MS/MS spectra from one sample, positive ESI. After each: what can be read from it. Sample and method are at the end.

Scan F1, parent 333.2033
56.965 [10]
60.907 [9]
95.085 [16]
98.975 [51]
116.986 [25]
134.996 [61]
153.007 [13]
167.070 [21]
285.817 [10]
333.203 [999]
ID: No annotation. Collision energy 27.5.

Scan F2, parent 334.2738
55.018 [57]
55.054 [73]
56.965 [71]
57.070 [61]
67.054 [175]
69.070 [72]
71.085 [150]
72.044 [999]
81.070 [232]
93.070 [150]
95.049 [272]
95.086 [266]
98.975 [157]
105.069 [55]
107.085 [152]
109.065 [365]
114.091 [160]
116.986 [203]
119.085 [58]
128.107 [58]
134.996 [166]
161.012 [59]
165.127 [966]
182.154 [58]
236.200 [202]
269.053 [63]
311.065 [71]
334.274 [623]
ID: Composition C21H36NO2+; not identified further. Collision energy 27.5.
Peaks: 55.018 C3H3O+; 55.054 C4H7+; 57.070 C4H9+; 67.054 C5H7+; 69.070 C5H9+; 71.085 C5H11+; 72.044 C3H6NO+; 81.070 C6H9+; 93.070 C7H9+; 95.049 C6H7O+; 95.086 C7H11+; 105.069 C8H9+; 107.085 C8H11+; 109.065 C7H9O+; 114.091 C6H12NO+; 119.085 C9H11+; 128.107 C7H14NO+; 165.127 C11H17O+ loss of C10H19NO; 182.154 C11H20NO+ loss of C10H16O; 236.200 C15H26NO+ loss of C6H10O; 334.274 C21H36NO2+ (precursor)

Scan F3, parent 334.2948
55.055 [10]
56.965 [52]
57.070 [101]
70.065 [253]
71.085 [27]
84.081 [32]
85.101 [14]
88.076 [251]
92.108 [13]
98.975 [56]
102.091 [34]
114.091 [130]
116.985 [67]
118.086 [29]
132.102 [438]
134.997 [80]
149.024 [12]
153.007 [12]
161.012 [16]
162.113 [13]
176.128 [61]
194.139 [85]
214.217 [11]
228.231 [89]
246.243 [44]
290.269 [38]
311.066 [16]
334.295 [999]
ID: Likely formula C18H40NO4 ([M]+, ion C18H40NO4+). Collision energy 27.5.
Possible structures for C18H40NO4 [M]+ (probability): CCCCCCCCCC[N+](CCO)(CCO)CCOCCO (in silico), p=0.18; other, p=0.82
Peaks: 57.070 C4H9+; 70.065 C4H8N+; 71.085 C5H11+; 84.081 C5H10N+; 88.076 C4H10NO+; 102.091 C5H12NO+; 114.091 C6H12NO+; 118.086 C5H12NO2+; 132.102 C6H14NO2+; 176.128 C8H18NO3+ loss of C10H22O; 194.139 C8H20NO4+ loss of C10H20; 228.231 C14H30NO+ loss of C4H10O3; 246.243 C14H32NO2+ loss of C4H8O2; 290.269 C16H36NO3+ loss of C2H4O; 334.295 C18H40NO4+ (precursor)

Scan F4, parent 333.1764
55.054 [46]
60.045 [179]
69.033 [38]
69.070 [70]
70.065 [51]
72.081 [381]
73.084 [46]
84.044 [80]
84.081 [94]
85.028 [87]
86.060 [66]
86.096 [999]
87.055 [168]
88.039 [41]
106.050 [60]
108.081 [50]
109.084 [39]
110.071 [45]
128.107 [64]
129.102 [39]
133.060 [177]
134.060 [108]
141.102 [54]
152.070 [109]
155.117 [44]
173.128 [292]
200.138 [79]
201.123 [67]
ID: Likely formula C13H24N4O6 ([M+H]+, ion C13H25N4O6+). Collision energy 27.5.
Peaks: 55.054 C4H7+; 60.045 C2H6NO+; 69.070 C5H9+; 70.065 C4H8N+; 72.081 C4H10N+; 84.044 C4H6NO+; 84.081 C5H10N+; 85.028 C4H5O2+; 86.060 C4H8NO+; 86.096 C5H12N+; 87.055 C3H7N2O+; 88.039 C3H6NO2+; 106.050 C3H8NO3+; 108.081 C7H10N+; 110.071 C5H8N3+; 128.107 C7H14NO+; 133.060 C4H9N2O3+; 134.060 C8H8NO+ loss of C5H17N3O5; 141.102 C7H13N2O+ loss of C6H12N2O5; 152.070 C8H10NO2+ loss of C5H15N3O4; 155.117 C8H15N2O+ loss of C5H10N2O5; 173.128 C8H17N2O2+ loss of C5H8N2O4; 200.138 C9H18N3O2+ loss of C4H7NO4; 201.123 C9H17N2O3+ loss of C4H8N2O3

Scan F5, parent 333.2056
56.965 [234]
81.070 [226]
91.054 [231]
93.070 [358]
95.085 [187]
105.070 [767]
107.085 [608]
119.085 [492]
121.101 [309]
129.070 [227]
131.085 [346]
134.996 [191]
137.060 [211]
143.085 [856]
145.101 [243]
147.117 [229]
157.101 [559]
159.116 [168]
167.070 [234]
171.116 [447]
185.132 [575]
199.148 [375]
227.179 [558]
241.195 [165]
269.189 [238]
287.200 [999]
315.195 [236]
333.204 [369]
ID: Likely formula C20H28O4 ([M+H]+, ion C20H29O4+). Collision energy 27.5.
Peaks: 81.070 C6H9+; 91.054 C7H7+; 93.070 C7H9+; 95.085 C7H11+; 105.070 C8H9+; 107.085 C8H11+; 119.085 C9H11+; 121.101 C9H13+; 129.070 C10H9+; 131.085 C10H11+; 137.060 C8H9O2+ loss of C12H20O2; 143.085 C11H11+ loss of C9H18O4; 145.101 C11H13+ loss of C9H16O4; 147.117 C11H15+ loss of C9H14O4; 157.101 C12H13+ loss of C8H16O4; 159.116 C12H15+ loss of C8H14O4; 167.070 C9H11O3+ loss of C11H18O; 171.116 C13H15+ loss of C7H14O4; 185.132 C14H17+ loss of C6H12O4; 199.148 C15H19+ loss of C5H10O4; 227.179 C17H23+ loss of C3H6O4; 241.195 C18H25+ loss of C2H4O4; 269.189 C19H25O+ loss of CH2O2 + H2O; 287.200 C19H27O2+ loss of CH2O2; 315.195 C20H27O3+ loss of H2O; 333.204 C20H29O4+ (precursor)

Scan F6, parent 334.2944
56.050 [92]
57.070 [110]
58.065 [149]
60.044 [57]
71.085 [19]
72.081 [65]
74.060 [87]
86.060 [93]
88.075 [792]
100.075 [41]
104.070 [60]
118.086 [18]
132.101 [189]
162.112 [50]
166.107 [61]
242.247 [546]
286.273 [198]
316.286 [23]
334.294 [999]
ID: Composition C18H40NO4+; not identified further. Collision energy 27.5.
Peaks: 56.050 C3H6N+; 57.070 C4H9+; 58.065 C3H8N+; 60.044 C2H6NO+; 72.081 C4H10N+; 74.060 C3H8NO+; 86.060 C4H8NO+; 88.075 C4H10NO+; 100.075 C5H10NO+; 104.070 C4H10NO2+; 132.101 C6H14NO2+; 162.112 C7H16NO3+ loss of C11H24O; 166.107 C6H16NO4+ loss of C12H24; 242.247 C15H32NO+ loss of C3H8O3; 286.273 C17H36NO2+ loss of CH4O2; 334.294 C18H40NO4+ (precursor)

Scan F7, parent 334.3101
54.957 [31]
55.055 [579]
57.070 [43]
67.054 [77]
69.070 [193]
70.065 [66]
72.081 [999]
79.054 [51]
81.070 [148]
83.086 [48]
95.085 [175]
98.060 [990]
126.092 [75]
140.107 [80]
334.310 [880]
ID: Composition C22H40NO+; not identified further. Likely class: Pyrrolidines. Collision energy 27.5.
Peaks: 55.055 C4H7+; 57.070 C4H9+; 67.054 C5H7+; 69.070 C5H9+; 70.065 C4H8N+; 72.081 C4H10N+; 79.054 C6H7+; 81.070 C6H9+; 83.086 C6H11+; 95.085 C7H11+; 98.060 C5H8NO+; 126.092 C7H12NO+; 140.107 C8H14NO+ loss of C14H26; 334.310 C22H40NO+ (precursor)

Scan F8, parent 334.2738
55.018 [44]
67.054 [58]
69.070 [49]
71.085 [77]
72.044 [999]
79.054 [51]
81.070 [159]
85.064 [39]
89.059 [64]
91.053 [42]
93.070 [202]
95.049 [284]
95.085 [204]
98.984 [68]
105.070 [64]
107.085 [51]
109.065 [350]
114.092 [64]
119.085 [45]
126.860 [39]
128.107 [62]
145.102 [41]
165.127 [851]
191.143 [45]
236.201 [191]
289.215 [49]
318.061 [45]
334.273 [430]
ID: Composition C21H36NO2+; not identified further. Collision energy 27.5.
Peaks: 55.018 C3H3O+; 67.054 C5H7+; 69.070 C5H9+; 71.085 C5H11+; 72.044 C3H6NO+; 79.054 C6H7+; 81.070 C6H9+; 91.053 C7H7+; 93.070 C7H9+; 95.049 C6H7O+; 95.085 C7H11+; 105.070 C8H9+; 107.085 C8H11+; 109.065 C7H9O+; 114.092 C6H12NO+; 119.085 C9H11+; 128.107 C7H14NO+; 165.127 C11H17O+ loss of C10H19NO; 191.143 C13H19O+ loss of C8H17NO; 236.201 C15H26NO+ loss of C6H10O; 289.215 C19H29O2+ loss of C2H7N; 334.273 C21H36NO2+ (precursor)

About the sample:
Species named by the depositors: Manihot esculenta
Acquired on: Q Exactive
Title: Reference metabolome of Manihot esculenta, several tissues, redundant spectra removed
